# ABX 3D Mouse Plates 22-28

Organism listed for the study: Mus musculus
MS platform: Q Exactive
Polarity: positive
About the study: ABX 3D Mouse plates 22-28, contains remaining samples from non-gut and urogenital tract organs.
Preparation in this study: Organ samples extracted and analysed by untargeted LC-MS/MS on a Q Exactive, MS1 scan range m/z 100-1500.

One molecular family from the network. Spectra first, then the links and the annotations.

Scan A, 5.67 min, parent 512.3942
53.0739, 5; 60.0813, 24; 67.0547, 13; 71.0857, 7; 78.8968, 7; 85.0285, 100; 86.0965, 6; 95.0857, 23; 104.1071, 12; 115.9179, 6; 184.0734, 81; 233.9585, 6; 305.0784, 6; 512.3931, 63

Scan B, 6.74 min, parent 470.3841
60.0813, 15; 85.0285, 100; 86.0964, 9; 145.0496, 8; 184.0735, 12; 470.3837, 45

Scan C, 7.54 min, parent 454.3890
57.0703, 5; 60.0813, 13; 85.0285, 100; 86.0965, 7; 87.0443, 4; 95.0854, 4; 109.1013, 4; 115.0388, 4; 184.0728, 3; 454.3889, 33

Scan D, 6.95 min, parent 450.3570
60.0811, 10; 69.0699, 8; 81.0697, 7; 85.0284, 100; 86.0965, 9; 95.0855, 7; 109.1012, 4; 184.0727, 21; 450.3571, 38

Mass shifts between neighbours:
C to B: +15.9951, +O
D to B: +20.0271, +H4O
B to A: +42.0101, +C2H2O

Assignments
B: CAR 20:1;O, C27H51NO5, [M+H]+; acylcarnitine by its class-specific fragments.
C: Ion formula C27H52NO4+; adduct and structure open.
D: Ion formula C27H48NO4+; adduct and structure open.
A: Fragments: 85.0285 C4H5O2+, 60.0813 C3H10N+. CAR 22:2;O2, C29H53NO6, [M+H]+; acylcarnitine by its class-specific fragments.
